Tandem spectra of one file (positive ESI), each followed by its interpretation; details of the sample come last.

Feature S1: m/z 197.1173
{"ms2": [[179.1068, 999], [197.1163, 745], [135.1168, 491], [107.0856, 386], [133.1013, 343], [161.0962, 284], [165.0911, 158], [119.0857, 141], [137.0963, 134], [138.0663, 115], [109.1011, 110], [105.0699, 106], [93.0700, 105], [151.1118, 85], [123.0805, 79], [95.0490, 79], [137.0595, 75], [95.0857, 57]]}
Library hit: Loliolide; C11H16O3; [M+H]+; CC1(C)CC(O)CC2(C)OC(=O)C=C12. Belongs to Organoheterocyclic compounds / Benzofurans. tR 8.0 min.
Annotated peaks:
- m/z 197.1163 precursor
- m/z 179.1068 C11H15O2+ (H2O lost)
- m/z 161.0962 C11H13O+ (2 H2O lost)
- m/z 151.1118 C10H15O+ (CH2O2 lost)
- m/z 137.0963 C9H13O+ (C2H4O2 lost)
- m/z 137.0595 C8H9O2+ (C3H8O lost)
- m/z 135.1168 C10H15+ (CH2O3 lost)
- m/z 133.1013 C10H13+ (CH2O2 + H2O lost)
- m/z 123.0805 C8H11O+ (C3H6O2 lost)
- m/z 119.0857 C9H11+ (C2H6O3 lost)
- m/z 109.1011 C8H13+ (C3H4O3 lost)
- m/z 107.0856 C8H11+ (C3H6O3 lost)
- m/z 105.0699 C8H9+ (C3H8O3 lost)
- m/z 95.0857 C7H11+
- m/z 95.0490 C6H7O+
- m/z 93.0700 C7H9+

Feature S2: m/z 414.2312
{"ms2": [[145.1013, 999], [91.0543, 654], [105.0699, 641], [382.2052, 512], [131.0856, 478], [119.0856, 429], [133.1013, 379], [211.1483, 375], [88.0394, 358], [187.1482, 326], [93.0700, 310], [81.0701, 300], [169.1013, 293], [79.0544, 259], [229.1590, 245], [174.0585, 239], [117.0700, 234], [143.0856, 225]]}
C21H36NO5S+; most likely C21H35NO5S as [M+H]+. No structure assigned. tR 8.0 min.
Annotated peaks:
- m/z 382.2052 C20H32NO4S+ (CH4O lost)
- m/z 229.1590 C16H21O+
- m/z 211.1483 C16H19+
- m/z 187.1482 C14H19+
- m/z 174.0585 C7H12NO2S+
- m/z 169.1013 C13H13+
- m/z 145.1013 C11H13+
- m/z 143.0856 C11H11+
- m/z 133.1013 C10H13+
- m/z 131.0856 C10H11+
- m/z 119.0856 C9H11+
- m/z 117.0700 C9H9+
- m/z 105.0699 C8H9+
- m/z 93.0700 C7H9+
- m/z 91.0543 C7H7+
- m/z 88.0394 C3H6NO2+
- m/z 81.0701 C6H9+
- m/z 79.0544 C6H7+

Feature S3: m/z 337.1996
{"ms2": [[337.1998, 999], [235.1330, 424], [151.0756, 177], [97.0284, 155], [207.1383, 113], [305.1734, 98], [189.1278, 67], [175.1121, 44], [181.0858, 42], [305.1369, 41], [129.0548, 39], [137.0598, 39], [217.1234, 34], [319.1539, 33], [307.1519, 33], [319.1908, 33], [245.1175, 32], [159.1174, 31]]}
The ion is C19H29O5+. tR 8.0 min.
Annotated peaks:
- m/z 337.1998 precursor
- m/z 319.1908 C19H27O4+ (H2O lost)
- m/z 235.1330 C14H19O3+
- m/z 217.1234 C14H17O2+
- m/z 207.1383 C13H19O2+
- m/z 189.1278 C13H17O+
- m/z 181.0858 C10H13O3+
- m/z 175.1121 C12H15O+
- m/z 159.1174 C12H15+
- m/z 151.0756 C9H11O2+
- m/z 137.0598 C8H9O2+
- m/z 129.0548 C6H9O3+
- m/z 97.0284 C5H5O2+

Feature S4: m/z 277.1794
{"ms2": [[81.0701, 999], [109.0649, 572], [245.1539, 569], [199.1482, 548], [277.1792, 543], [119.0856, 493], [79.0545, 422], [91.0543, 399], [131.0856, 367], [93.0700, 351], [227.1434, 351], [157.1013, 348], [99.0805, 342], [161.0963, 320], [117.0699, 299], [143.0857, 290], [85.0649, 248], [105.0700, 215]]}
The ion is C17H25O3+. tR 8.1 min.
Annotated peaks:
- m/z 277.1792 precursor
- m/z 245.1539 C16H21O2+ (CH4O lost)
- m/z 227.1434 C16H19O+ (CH6O2 lost)
- m/z 199.1482 C15H19+ (C2H6O3 lost)
- m/z 161.0963 C11H13O+
- m/z 157.1013 C12H13+
- m/z 143.0857 C11H11+
- m/z 131.0856 C10H11+
- m/z 119.0856 C9H11+
- m/z 117.0699 C9H9+
- m/z 109.0649 C7H9O+
- m/z 105.0700 C8H9+
- m/z 99.0805 C6H11O+
- m/z 93.0700 C7H9+
- m/z 91.0543 C7H7+
- m/z 85.0649 C5H9O+
- m/z 81.0701 C6H9+
- m/z 79.0545 C6H7+

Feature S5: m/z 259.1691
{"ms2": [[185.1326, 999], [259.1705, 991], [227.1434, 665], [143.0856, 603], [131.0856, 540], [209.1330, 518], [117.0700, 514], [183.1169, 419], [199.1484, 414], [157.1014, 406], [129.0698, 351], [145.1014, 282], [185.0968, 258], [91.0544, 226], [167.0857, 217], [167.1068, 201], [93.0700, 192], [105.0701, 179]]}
The ion is C17H23O2+. tR 8.1 min.
Annotated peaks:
- m/z 259.1705 precursor
- m/z 227.1434 C16H19O+ (CH4O lost)
- m/z 209.1330 C16H17+ (CH6O2 lost)
- m/z 199.1484 C15H19+ (C2H4O2 lost)
- m/z 185.1326 C14H17+ (C3H6O2 lost)
- m/z 185.0968 C13H13O+ (C4H10O lost)
- m/z 183.1169 C14H15+ (C3H8O2 lost)
- m/z 167.1068 C10H15O2+ (C7H8 lost)
- m/z 157.1014 C12H13+
- m/z 145.1014 C11H13+
- m/z 143.0856 C11H11+
- m/z 131.0856 C10H11+
- m/z 129.0698 C10H9+
- m/z 117.0700 C9H9+
- m/z 105.0701 C8H9+
- m/z 93.0700 C7H9+
- m/z 91.0544 C7H7+

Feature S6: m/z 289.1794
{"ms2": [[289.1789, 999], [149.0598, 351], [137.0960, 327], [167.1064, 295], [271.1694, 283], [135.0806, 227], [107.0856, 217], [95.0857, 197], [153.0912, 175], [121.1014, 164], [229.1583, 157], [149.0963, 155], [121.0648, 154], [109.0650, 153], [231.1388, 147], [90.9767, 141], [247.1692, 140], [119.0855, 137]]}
The ion is C18H25O3+. tR 8.2 min.
Annotated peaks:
- m/z 289.1789 precursor
- m/z 271.1694 C18H23O2+ (H2O lost)
- m/z 247.1692 C16H23O2+ (C2H2O lost)
- m/z 231.1388 C15H19O2+ (C3H6O lost)
- m/z 229.1583 C16H21O+ (C2H4O2 lost)
- m/z 167.1064 C10H15O2+
- m/z 153.0912 C9H13O2+
- m/z 149.0963 C10H13O+
- m/z 149.0598 C9H9O2+
- m/z 137.0960 C9H13O+
- m/z 135.0806 C9H11O+
- m/z 121.1014 C9H13+
- m/z 121.0648 C8H9O+
- m/z 119.0855 C9H11+
- m/z 109.0650 C7H9O+
- m/z 107.0856 C8H11+
- m/z 95.0857 C7H11+

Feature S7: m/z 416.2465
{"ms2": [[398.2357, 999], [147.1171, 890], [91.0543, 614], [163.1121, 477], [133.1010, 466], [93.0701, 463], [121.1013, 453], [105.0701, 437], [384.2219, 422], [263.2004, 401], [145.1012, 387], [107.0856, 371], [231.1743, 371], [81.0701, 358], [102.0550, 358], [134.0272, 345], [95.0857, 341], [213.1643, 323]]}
The ion is C21H38NO5S+. tR 8.2 min.
Annotated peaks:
- m/z 398.2357 C21H36NO4S+ (H2O lost)
- m/z 384.2219 C20H34NO4S+ (CH4O lost)
- m/z 263.2004 C17H27O2+
- m/z 231.1743 C16H23O+
- m/z 213.1643 C16H21+
- m/z 163.1121 C11H15O+
- m/z 147.1171 C11H15+
- m/z 145.1012 C11H13+
- m/z 134.0272 C4H8NO2S+
- m/z 133.1010 C10H13+
- m/z 121.1013 C9H13+
- m/z 107.0856 C8H11+
- m/z 105.0701 C8H9+
- m/z 102.0550 C4H8NO2+
- m/z 95.0857 C7H11+
- m/z 93.0701 C7H9+
- m/z 91.0543 C7H7+
- m/z 81.0701 C6H9+

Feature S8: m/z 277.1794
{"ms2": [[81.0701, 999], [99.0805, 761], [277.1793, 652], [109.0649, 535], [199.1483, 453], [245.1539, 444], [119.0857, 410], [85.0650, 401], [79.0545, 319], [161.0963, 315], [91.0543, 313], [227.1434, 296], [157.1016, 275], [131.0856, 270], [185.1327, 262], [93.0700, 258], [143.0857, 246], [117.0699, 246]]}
The ion is C17H25O3+. tR 8.2 min.
Annotated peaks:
- m/z 277.1793 precursor
- m/z 245.1539 C16H21O2+ (CH4O lost)
- m/z 227.1434 C16H19O+ (CH6O2 lost)
- m/z 199.1483 C15H19+ (C2H6O3 lost)
- m/z 185.1327 C14H17+ (C3H8O3 lost)
- m/z 161.0963 C11H13O+
- m/z 157.1016 C12H13+
- m/z 143.0857 C11H11+
- m/z 131.0856 C10H11+
- m/z 119.0857 C9H11+
- m/z 117.0699 C9H9+
- m/z 109.0649 C7H9O+
- m/z 99.0805 C6H11O+
- m/z 93.0700 C7H9+
- m/z 91.0543 C7H7+
- m/z 85.0650 C5H9O+
- m/z 81.0701 C6H9+
- m/z 79.0545 C6H7+

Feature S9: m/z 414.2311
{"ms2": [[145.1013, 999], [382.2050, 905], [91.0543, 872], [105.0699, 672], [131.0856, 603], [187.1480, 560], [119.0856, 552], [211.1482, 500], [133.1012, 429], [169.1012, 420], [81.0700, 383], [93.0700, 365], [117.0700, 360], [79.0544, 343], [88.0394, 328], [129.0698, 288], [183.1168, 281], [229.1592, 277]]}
C21H36NO5S+; most likely C21H35NO5S as [M+H]+. No structure assigned. tR 8.2 min.
Annotated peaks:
- m/z 382.2050 C20H32NO4S+ (CH4O lost)
- m/z 229.1592 C16H21O+
- m/z 211.1482 C16H19+
- m/z 187.1480 C14H19+
- m/z 183.1168 C14H15+
- m/z 169.1012 C13H13+
- m/z 145.1013 C11H13+
- m/z 133.1012 C10H13+
- m/z 131.0856 C10H11+
- m/z 129.0698 C10H9+
- m/z 119.0856 C9H11+
- m/z 117.0700 C9H9+
- m/z 105.0699 C8H9+
- m/z 93.0700 C7H9+
- m/z 91.0543 C7H7+
- m/z 88.0394 C3H6NO2+
- m/z 81.0700 C6H9+
- m/z 79.0544 C6H7+

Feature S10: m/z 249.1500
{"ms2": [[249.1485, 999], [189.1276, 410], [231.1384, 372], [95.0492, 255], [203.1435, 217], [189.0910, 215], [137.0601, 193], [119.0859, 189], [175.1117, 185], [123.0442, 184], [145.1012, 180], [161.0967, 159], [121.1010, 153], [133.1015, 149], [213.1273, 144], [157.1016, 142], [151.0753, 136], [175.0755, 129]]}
The ion is C15H21O3+. Likely class: Prenol lipids. tR 8.2 min.
Annotated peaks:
- m/z 249.1485 precursor
- m/z 231.1384 C15H19O2+ (H2O lost)
- m/z 213.1273 C15H17O+ (2 H2O lost)
- m/z 203.1435 C14H19O+ (CH2O2 lost)
- m/z 189.1276 C13H17O+ (C2H4O2 lost)
- m/z 189.0910 C12H13O2+ (C3H8O lost)
- m/z 175.1117 C12H15O+ (C3H6O2 lost)
- m/z 175.0755 C11H11O2+ (C4H10O lost)
- m/z 161.0967 C11H13O+ (C4H8O2 lost)
- m/z 157.1016 C12H13+ (C3H8O3 lost)
- m/z 151.0753 C9H11O2+ (C6H10O lost)
- m/z 145.1012 C11H13+
- m/z 137.0601 C8H9O2+
- m/z 133.1015 C10H13+
- m/z 123.0442 C7H7O2+
- m/z 121.1010 C9H13+
- m/z 119.0859 C9H11+
- m/z 95.0492 C6H7O+

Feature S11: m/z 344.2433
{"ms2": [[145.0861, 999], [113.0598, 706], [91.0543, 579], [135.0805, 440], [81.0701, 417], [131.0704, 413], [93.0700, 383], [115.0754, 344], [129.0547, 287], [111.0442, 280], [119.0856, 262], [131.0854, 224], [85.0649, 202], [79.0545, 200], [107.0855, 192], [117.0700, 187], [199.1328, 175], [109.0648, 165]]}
C18H34NO5+; most likely C18H30O5 as [M+NH4]+. No structure assigned. tR 8.2 min.
Annotated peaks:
- m/z 199.1328 C11H19O3+
- m/z 145.0861 C7H13O3+
- m/z 135.0805 C9H11O+
- m/z 131.0854 C10H11+
- m/z 131.0704 C6H11O3+
- m/z 129.0547 C6H9O3+
- m/z 119.0856 C9H11+
- m/z 117.0700 C9H9+
- m/z 115.0754 C6H11O2+
- m/z 113.0598 C6H9O2+
- m/z 111.0442 C6H7O2+
- m/z 109.0648 C7H9O+
- m/z 107.0855 C8H11+
- m/z 93.0700 C7H9+
- m/z 91.0543 C7H7+
- m/z 85.0649 C5H9O+
- m/z 81.0701 C6H9+
- m/z 79.0545 C6H7+

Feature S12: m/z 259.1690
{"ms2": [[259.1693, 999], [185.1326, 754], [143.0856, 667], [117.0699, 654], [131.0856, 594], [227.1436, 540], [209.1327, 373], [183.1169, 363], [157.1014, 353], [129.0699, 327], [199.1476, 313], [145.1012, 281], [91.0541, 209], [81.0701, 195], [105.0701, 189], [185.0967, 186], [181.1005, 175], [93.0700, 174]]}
The ion is C17H23O2+. tR 8.3 min.
Annotated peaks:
- m/z 259.1693 precursor
- m/z 227.1436 C16H19O+ (CH4O lost)
- m/z 209.1327 C16H17+ (CH6O2 lost)
- m/z 199.1476 C15H19+ (C2H4O2 lost)
- m/z 185.1326 C14H17+ (C3H6O2 lost)
- m/z 185.0967 C13H13O+ (C4H10O lost)
- m/z 183.1169 C14H15+ (C3H8O2 lost)
- m/z 181.1005 C14H13+ (C3H10O2 lost)
- m/z 157.1014 C12H13+
- m/z 145.1012 C11H13+
- m/z 143.0856 C11H11+
- m/z 131.0856 C10H11+
- m/z 129.0699 C10H9+
- m/z 117.0699 C9H9+
- m/z 105.0701 C8H9+
- m/z 93.0700 C7H9+
- m/z 91.0541 C7H7+
- m/z 81.0701 C6H9+

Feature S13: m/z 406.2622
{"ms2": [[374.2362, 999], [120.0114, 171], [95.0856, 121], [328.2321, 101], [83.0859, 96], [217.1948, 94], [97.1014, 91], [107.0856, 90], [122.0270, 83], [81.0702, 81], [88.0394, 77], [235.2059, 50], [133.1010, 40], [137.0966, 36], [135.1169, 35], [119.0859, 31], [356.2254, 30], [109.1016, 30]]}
C20H40NO5S+; most likely C20H39NO5S as [M+H]+. No structure assigned. tR 8.3 min.
Annotated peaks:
- m/z 374.2362 C19H36NO4S+ (CH4O lost)
- m/z 328.2321 C18H34NO2S+ (C2H6O3 lost)
- m/z 235.2059 C16H27O+
- m/z 217.1948 C16H25+
- m/z 133.1010 C10H13+
- m/z 122.0270 C3H8NO2S+
- m/z 120.0114 C3H6NO2S+
- m/z 107.0856 C8H11+
- m/z 97.1014 C7H13+
- m/z 95.0856 C7H11+
- m/z 88.0394 C3H6NO2+
- m/z 83.0859 C6H11+
- m/z 81.0702 C6H9+

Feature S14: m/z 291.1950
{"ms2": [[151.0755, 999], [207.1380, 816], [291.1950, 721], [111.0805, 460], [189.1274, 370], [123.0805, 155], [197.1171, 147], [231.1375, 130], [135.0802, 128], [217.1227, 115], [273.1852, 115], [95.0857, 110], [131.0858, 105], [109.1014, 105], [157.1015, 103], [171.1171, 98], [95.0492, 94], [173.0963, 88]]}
The ion is C18H27O3+. tR 8.3 min.
Annotated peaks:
- m/z 291.1950 precursor
- m/z 273.1852 C18H25O2+ (H2O lost)
- m/z 231.1375 C15H19O2+ (C3H8O lost)
- m/z 217.1227 C14H17O2+ (C4H10O lost)
- m/z 207.1380 C13H19O2+ (C5H8O lost)
- m/z 197.1171 C11H17O3+ (C7H10 lost)
- m/z 189.1274 C13H17O+
- m/z 173.0963 C12H13O+
- m/z 171.1171 C13H15+
- m/z 157.1015 C12H13+
- m/z 151.0755 C9H11O2+
- m/z 135.0802 C9H11O+
- m/z 131.0858 C10H11+
- m/z 123.0805 C8H11O+
- m/z 111.0805 C7H11O+
- m/z 109.1014 C8H13+
- m/z 95.0857 C7H11+
- m/z 95.0492 C6H7O+

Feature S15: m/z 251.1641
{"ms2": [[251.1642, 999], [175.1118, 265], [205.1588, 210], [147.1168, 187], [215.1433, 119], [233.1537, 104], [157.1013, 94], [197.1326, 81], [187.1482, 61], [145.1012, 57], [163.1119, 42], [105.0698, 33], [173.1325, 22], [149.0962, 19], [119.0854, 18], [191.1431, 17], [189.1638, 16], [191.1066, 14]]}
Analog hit: parthenolide | C=C1C(=O)OC2C1CCC(C)=CCCC1(C)OC21 | [M+H]+ | delta +2.0157 | +H2. That gives C15H22O3 ([M+H]+). The scaffold is a hypothesis. tR 8.3 min.
Annotated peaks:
- m/z 251.1642 precursor
- m/z 233.1537 C15H21O2+ (H2O lost)
- m/z 215.1433 C15H19O+ (2 H2O lost)
- m/z 205.1588 C14H21O+ (CH2O2 lost)
- m/z 197.1326 C15H17+ (3 H2O lost)
- m/z 191.1431 C13H19O+ (C2H4O2 lost)
- m/z 191.1066 C12H15O2+ (C3H8O lost)
- m/z 189.1638 C14H21+ (CH2O3 lost)
- m/z 187.1482 C14H19+ (CH2O2 + H2O lost)
- m/z 175.1118 C12H15O+ (C3H8O2 lost)
- m/z 173.1325 C13H17+ (C2H6O3 lost)
- m/z 163.1119 C11H15O+ (C4H8O2 lost)
- m/z 157.1013 C12H13+ (C3H10O3 lost)
- m/z 149.0962 C10H13O+
- m/z 147.1168 C11H15+
- m/z 145.1012 C11H13+
- m/z 119.0854 C9H11+
- m/z 105.0698 C8H9+

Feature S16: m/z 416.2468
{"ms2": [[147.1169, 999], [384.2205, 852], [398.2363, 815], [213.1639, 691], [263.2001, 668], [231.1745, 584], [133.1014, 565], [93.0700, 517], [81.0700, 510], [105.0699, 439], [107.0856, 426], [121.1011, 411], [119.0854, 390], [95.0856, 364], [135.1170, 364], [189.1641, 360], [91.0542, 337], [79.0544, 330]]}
C21H38NO5S+; most likely C21H37NO5S as [M+H]+. No structure assigned. tR 8.4 min.
Annotated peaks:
- m/z 398.2363 C21H36NO4S+ (H2O lost)
- m/z 384.2205 C20H34NO4S+ (CH4O lost)
- m/z 263.2001 C17H27O2+
- m/z 231.1745 C16H23O+
- m/z 213.1639 C16H21+
- m/z 189.1641 C14H21+
- m/z 147.1169 C11H15+
- m/z 135.1170 C10H15+
- m/z 133.1014 C10H13+
- m/z 121.1011 C9H13+
- m/z 119.0854 C9H11+
- m/z 107.0856 C8H11+
- m/z 105.0699 C8H9+
- m/z 95.0856 C7H11+
- m/z 93.0700 C7H9+
- m/z 91.0542 C7H7+
- m/z 81.0700 C6H9+
- m/z 79.0544 C6H7+

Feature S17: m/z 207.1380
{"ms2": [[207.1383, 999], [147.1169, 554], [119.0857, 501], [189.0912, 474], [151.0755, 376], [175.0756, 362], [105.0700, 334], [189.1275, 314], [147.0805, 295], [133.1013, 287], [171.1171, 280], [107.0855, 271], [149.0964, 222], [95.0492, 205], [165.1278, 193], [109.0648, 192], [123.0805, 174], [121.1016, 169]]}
The ion is C13H19O2+. tR 8.4 min.
Annotated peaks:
- m/z 207.1383 precursor
- m/z 189.1275 C13H17O+ (H2O lost)
- m/z 171.1171 C13H15+ (2 H2O lost)
- m/z 165.1278 C11H17O+ (C2H2O lost)
- m/z 151.0755 C9H11O2+ (C4H8 lost)
- m/z 149.0964 C10H13O+ (C3H6O lost)
- m/z 147.1169 C11H15+ (C2H4O2 lost)
- m/z 147.0805 C10H11O+ (C3H8O lost)
- m/z 133.1013 C10H13+ (C3H6O2 lost)
- m/z 123.0805 C8H11O+ (C5H8O lost)
- m/z 121.1016 C9H13+ (C4H6O2 lost)
- m/z 119.0857 C9H11+ (C4H8O2 lost)
- m/z 109.0648 C7H9O+ (C6H10O lost)
- m/z 107.0855 C8H11+
- m/z 105.0700 C8H9+
- m/z 95.0492 C6H7O+

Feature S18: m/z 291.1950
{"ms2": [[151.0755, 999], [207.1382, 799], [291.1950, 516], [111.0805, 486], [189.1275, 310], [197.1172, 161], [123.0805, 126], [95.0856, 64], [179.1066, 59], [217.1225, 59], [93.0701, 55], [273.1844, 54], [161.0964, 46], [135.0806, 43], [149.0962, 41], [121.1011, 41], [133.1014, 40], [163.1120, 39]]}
The ion is C18H27O3+. tR 8.4 min.
Annotated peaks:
- m/z 291.1950 precursor
- m/z 273.1844 C18H25O2+ (H2O lost)
- m/z 217.1225 C14H17O2+ (C4H10O lost)
- m/z 207.1382 C13H19O2+ (C5H8O lost)
- m/z 197.1172 C11H17O3+ (C7H10 lost)
- m/z 189.1275 C13H17O+
- m/z 179.1066 C11H15O2+
- m/z 161.0964 C11H13O+
- m/z 151.0755 C9H11O2+
- m/z 149.0962 C10H13O+
- m/z 135.0806 C9H11O+
- m/z 133.1014 C10H13+
- m/z 123.0805 C8H11O+
- m/z 121.1011 C9H13+
- m/z 111.0805 C7H11O+
- m/z 95.0856 C7H11+
- m/z 93.0701 C7H9+

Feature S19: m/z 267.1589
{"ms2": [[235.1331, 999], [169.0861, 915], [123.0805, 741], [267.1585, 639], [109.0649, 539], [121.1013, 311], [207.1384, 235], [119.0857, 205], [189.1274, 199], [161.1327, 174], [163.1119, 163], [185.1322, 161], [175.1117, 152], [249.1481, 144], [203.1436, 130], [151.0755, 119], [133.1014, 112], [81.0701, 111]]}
The ion is C15H23O4+. tR 8.4 min.
Annotated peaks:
- m/z 267.1585 precursor
- m/z 249.1481 C15H21O3+ (H2O lost)
- m/z 235.1331 C14H19O3+ (CH4O lost)
- m/z 207.1384 C13H19O2+ (C2H4O2 lost)
- m/z 203.1436 C14H19O+ (CH2O2 + H2O lost)
- m/z 189.1274 C13H17O+ (C2H6O3 lost)
- m/z 185.1322 C14H17+ (CH6O4 lost)
- m/z 175.1117 C12H15O+ (C3H8O3 lost)
- m/z 169.0861 C9H13O3+ (C6H10O lost)
- m/z 163.1119 C11H15O+
- m/z 161.1327 C12H17+
- m/z 151.0755 C9H11O2+
- m/z 133.1014 C10H13+
- m/z 123.0805 C8H11O+
- m/z 121.1013 C9H13+
- m/z 119.0857 C9H11+
- m/z 109.0649 C7H9O+
- m/z 81.0701 C6H9+

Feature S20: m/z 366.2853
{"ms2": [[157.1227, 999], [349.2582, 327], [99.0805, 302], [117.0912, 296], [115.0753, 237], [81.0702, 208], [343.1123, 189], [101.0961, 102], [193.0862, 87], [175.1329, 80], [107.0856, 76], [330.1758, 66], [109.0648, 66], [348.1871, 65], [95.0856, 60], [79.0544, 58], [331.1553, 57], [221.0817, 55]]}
C18H40NO6+; most likely C18H36O6 as [M+NH4]+. No structure assigned. tR 8.5 min.
Ranked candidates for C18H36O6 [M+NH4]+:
- C=CCOCC(C)OCC(C)OCC(C)OCC(C)OCC(C)O (0.17)
- CC1COC(C)COC(C)COC(C)COC(C)COC(C)CO1 (0.11)
- 1,5,9,13,17,21-hexaoxacyclotetracosane, C1COCCCOCCCOCCCOCCCOCCCOC1 (0.07)
- C=CCOC(C)COC(C)COC(C)COC(C)COC(C)CO (0.04)
- other (0.61)
Annotated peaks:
- m/z 349.2582 C18H37O6+ (NH3 lost)
- m/z 175.1329 C9H19O3+
- m/z 157.1227 C9H17O2+
- m/z 117.0912 C6H13O2+
- m/z 115.0753 C6H11O2+
- m/z 109.0648 C7H9O+
- m/z 107.0856 C8H11+
- m/z 101.0961 C6H13O+
- m/z 99.0805 C6H11O+
- m/z 95.0856 C7H11+
- m/z 81.0702 C6H9+
- m/z 79.0544 C6H7+

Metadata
Organism: Pseudo-nitzschia delicatissima
MS platform: Q-Exactive
Study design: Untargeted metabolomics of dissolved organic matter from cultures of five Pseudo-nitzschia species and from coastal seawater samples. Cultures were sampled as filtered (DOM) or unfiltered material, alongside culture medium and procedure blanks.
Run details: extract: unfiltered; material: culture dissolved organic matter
Title: Pseudonitzschia Metabolomes
